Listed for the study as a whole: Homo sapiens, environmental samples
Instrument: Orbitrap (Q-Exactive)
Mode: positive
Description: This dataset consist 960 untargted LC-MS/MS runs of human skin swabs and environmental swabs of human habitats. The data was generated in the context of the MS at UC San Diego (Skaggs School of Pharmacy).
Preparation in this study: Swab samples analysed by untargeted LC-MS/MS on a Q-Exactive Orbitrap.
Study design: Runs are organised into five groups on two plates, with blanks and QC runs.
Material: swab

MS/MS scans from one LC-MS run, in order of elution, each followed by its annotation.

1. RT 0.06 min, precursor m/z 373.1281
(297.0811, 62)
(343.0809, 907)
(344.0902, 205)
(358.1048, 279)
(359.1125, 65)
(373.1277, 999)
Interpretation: Ion C20H21O7+, likely [M+H]+ of C20H20O7; structure open. Likely class: Flavonoids. Estimated probability 0.78.
Peak formulas, by exact mass: m/z 343.0809 C18H15O7+; m/z 344.0902 C18H16O7+•; m/z 358.1048 C19H18O7+•; m/z 359.1125 C19H19O7+; m/z 373.1277 C20H21O7+ (precursor)
Structure candidates for C20H20O7 [M+H]+, most likely first: Tangeritin, COc1ccc(-c2cc(=O)c3c(OC)c(OC)c(OC)c(OC)c3o2)cc1, p=0.30; 3,4',5,6,7-Pentamethoxyflavone, COc1ccc(-c2oc3cc(OC)c(OC)c(OC)c3c(=O)c2OC)cc1, p=0.05; Auranetin, COc1ccc(-c2oc3c(OC)c(OC)c(OC)cc3c(=O)c2OC)cc1, p=0.03; something else, p=0.62

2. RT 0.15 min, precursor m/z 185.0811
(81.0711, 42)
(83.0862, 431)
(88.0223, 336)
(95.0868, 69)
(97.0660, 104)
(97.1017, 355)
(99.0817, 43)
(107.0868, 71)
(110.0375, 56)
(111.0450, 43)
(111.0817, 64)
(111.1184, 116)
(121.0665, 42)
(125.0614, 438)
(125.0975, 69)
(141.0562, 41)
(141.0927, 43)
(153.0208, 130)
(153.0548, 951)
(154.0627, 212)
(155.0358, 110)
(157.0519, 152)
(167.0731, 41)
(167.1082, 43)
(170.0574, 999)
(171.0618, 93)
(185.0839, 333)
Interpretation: Ion C9H13O4+, likely [M+H]+ of C9H12O4; structure open. Likely class: Phenols. Estimated probability 0.98.
Peak formulas, by exact mass: m/z 83.0862 C6H11+; m/z 97.1017 C7H13+; m/z 111.0450 C6H7O2+; m/z 153.0548 C8H9O3+; m/z 154.0627 C8H10O3+•; m/z 170.0574 C8H10O4+•

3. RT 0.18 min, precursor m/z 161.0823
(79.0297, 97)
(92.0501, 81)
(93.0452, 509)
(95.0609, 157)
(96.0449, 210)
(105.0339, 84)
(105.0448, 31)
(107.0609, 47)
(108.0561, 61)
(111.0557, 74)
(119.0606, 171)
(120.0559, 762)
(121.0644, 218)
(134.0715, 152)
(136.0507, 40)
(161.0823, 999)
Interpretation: The ion is C8H9N4+. Estimated probability 0.97.
Peak formulas, by exact mass: m/z 79.0297 C4H3N2+; m/z 92.0501 C6H6N+; m/z 93.0452 C5H5N2+; m/z 95.0609 C5H7N2+; m/z 105.0448 C6H5N2+; m/z 107.0609 C6H7N2+; m/z 108.0561 C5H6N3+; m/z 119.0606 C7H7N2+; m/z 120.0559 C6H6N3+; m/z 121.0644 C6H7N3+•; m/z 134.0715 C7H8N3+; m/z 161.0823 C8H9N4+ (precursor)
